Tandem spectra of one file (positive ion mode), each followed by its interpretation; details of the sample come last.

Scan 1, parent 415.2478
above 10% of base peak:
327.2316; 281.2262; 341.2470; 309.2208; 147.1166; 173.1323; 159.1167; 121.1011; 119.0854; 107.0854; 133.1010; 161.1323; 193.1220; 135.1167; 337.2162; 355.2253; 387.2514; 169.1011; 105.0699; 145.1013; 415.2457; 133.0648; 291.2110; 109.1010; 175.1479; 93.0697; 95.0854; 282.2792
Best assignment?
Ion formula C25H35O5+; adduct and structure open. Confidence 1.00. Elutes at 5.7 min.
Peak formulas, by exact mass: 415.2457 C25H35O5+ (precursor) | 387.2514 C24H35O4+ (loss of CO) | 355.2253 C23H31O3+ (loss of C2H4O2) | 341.2470 C23H33O2+ (loss of C2H2O3) | 337.2162 C23H29O2+ (loss of C2H6O3) | 327.2316 C22H31O2+ (loss of C3H4O3) | 309.2208 C22H29O+ (loss of C3H6O4) | 291.2110 C22H27+ (loss of C3H8O5) | 281.2262 C21H29+ (loss of C4H6O5) | 193.1220 C12H17O2+ | 175.1479 C13H19+ | 173.1323 C13H17+ | 169.1011 C13H13+ | 161.1323 C12H17+ | 159.1167 C12H15+ | 147.1166 C11H15+ | 145.1013 C11H13+ | 135.1167 C10H15+ | 133.1010 C10H13+ | 133.0648 C9H9O+ | 121.1011 C9H13+ | 119.0854 C9H11+ | 109.1010 C8H13+ | 107.0854 C8H11+ | 105.0699 C8H9+ | 95.0854 C7H11+ | 93.0697 C7H9+

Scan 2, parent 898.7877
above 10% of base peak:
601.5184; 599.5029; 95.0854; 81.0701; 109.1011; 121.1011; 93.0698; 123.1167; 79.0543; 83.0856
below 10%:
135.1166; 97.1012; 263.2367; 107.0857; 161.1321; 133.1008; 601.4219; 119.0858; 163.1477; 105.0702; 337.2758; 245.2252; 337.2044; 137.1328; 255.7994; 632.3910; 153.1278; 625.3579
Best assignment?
[M+NH4]+ of TG 54:5, C57H100O6 (rule-based lipid annotation). Elutes at 9.5 min.
Peak formulas, by exact mass: 601.5184 C39H69O4+ | 599.5029 C39H67O4+ | 263.2367 C18H31O+ | 245.2252 C18H29+ | 163.1477 C12H19+ | 161.1321 C12H17+ | 137.1328 C10H17+ | 135.1166 C10H15+ | 133.1008 C10H13+ | 123.1167 C9H15+ | 121.1011 C9H13+ | 119.0858 C9H11+ | 109.1011 C8H13+ | 107.0857 C8H11+ | 105.0702 C8H9+ | 97.1012 C7H13+ | 95.0854 C7H11+ | 93.0698 C7H9+ | 83.0856 C6H11+ | 81.0701 C6H9+ | 79.0543 C6H7+

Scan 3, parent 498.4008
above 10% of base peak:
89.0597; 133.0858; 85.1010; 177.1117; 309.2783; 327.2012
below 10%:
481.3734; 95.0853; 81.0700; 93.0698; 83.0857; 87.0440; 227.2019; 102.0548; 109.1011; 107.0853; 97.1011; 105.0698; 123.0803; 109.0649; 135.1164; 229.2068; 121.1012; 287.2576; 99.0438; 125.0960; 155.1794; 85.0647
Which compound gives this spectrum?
Ion C25H56NO8+, likely [M+NH4]+ of C25H52O8; structure open. Confidence 0.96. Elutes at 6.3 min.
Possible structures for C25H52O8 [M+NH4]+ (probability): CCCCCCCCCCCOCCOCCOCCOCCOCCOCCOCCO (0.37) | none of these (0.63)
Peak formulas, by exact mass: 481.3734 C25H53O8+ (loss of NH3) | 327.2012 C14H31O8+ (loss of C11H25N) | 177.1117 C8H17O4+ | 135.1164 C10H15+ | 133.0858 C6H13O3+ | 123.0803 C8H11O+ | 121.1012 C9H13+ | 109.1011 C8H13+ | 109.0649 C7H9O+ | 107.0853 C8H11+ | 105.0698 C8H9+ | 97.1011 C7H13+ | 95.0853 C7H11+ | 93.0698 C7H9+ | 89.0597 C4H9O2+ | 87.0440 C4H7O2+ | 85.1010 C6H13+ | 83.0857 C6H11+ | 81.0700 C6H9+

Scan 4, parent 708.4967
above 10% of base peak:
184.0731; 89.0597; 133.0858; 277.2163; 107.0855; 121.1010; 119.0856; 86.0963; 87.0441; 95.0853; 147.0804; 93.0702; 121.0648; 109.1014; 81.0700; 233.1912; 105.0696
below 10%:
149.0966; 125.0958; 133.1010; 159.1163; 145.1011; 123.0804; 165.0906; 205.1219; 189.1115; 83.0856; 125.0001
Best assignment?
ether phosphatidylcholine; PC O-32:6; C40H70NO7P; [M+H]+. Elutes at 6.0 min.
Peak formulas, by exact mass: 277.2163 C18H29O2+ | 205.1219 C13H17O2+ | 189.1115 C9H17O4+ | 184.0731 C5H15NO4P+ | 165.0906 C10H13O2+ | 159.1163 C12H15+ | 149.0966 C10H13O+ | 147.0804 C10H11O+ | 145.1011 C11H13+ | 133.1010 C10H13+ | 125.0958 C8H13O+ | 125.0001 C2H6O4P+ | 123.0804 C8H11O+ | 121.1010 C9H13+ | 121.0648 C8H9O+ | 119.0856 C9H11+ | 109.1014 C8H13+ | 107.0855 C8H11+ | 105.0696 C8H9+ | 95.0853 C7H11+ | 93.0702 C7H9+ | 87.0441 C4H7O2+ | 86.0963 C5H12N+ | 83.0856 C6H11+ | 81.0700 C6H9+

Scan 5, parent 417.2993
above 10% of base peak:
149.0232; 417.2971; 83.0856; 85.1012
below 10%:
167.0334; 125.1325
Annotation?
Ion formula probably C26H41O4+. Confidence 0.78. Elutes at 7.4 min.
Peak formulas, by exact mass: 417.2971 C26H41O4+ (precursor) | 167.0334 C8H7O4+ | 149.0232 C8H5O3+ | 85.1012 C6H13+ | 83.0856 C6H11+

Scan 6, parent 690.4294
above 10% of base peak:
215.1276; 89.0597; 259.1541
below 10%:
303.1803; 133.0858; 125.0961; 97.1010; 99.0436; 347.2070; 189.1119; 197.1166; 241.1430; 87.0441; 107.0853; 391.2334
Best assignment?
Ion C31H64NO15+, likely [M+NH4]+ of C31H60O15; structure open. Confidence 0.97. Elutes at 3.9 min.
Possible structures for C31H60O15 [M+NH4]+ (probability): O=C(O)CCCCCCCC(=O)OCCOCCOCCOCCOCCOCCOCCOCCOCCOCCOCCO (in silico) (0.20) | none of these (0.80)
Peak formulas, by exact mass: 303.1803 C15H27O6+ | 259.1541 C13H23O5+ | 215.1276 C11H19O4+ | 133.0858 C6H13O3+ | 125.0961 C8H13O+ | 99.0436 C5H7O2+ | 97.1010 C7H13+ | 89.0597 C4H9O2+

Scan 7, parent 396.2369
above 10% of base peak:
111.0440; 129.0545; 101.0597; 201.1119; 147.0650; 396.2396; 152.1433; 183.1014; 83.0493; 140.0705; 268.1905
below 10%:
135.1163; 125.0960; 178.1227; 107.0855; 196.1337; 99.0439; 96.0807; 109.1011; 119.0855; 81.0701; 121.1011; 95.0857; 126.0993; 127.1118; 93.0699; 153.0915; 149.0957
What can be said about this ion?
Level 4: C21H34NO6+. Elutes at 4.8 min.
Peak formulas, by exact mass: 396.2396 C21H34NO6+ (precursor) | 268.1905 C15H26NO3+ (loss of C6H8O3) | 201.1119 C10H17O4+ (loss of C11H17NO2) | 196.1337 C11H18NO2+ | 183.1014 C10H15O3+ | 178.1227 C11H16NO+ | 152.1433 C10H18N+ | 147.0650 C6H11O4+ | 140.0705 C7H10NO2+ | 135.1163 C10H15+ | 129.0545 C6H9O3+ | 125.0960 C8H13O+ | 111.0440 C6H7O2+ | 109.1011 C8H13+ | 107.0855 C8H11+ | 101.0597 C5H9O2+ | 99.0439 C5H7O2+ | 96.0807 C6H10N+ | 83.0493 C5H7O+

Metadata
Study organism: Homo sapiens
MS platform: Q Exactive
Study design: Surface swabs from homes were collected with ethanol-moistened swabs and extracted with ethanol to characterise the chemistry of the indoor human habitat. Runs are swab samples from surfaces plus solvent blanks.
Material: surface swab
Setting: house
Extract: ethanol
Title: Homechem LCMS data
Keywords: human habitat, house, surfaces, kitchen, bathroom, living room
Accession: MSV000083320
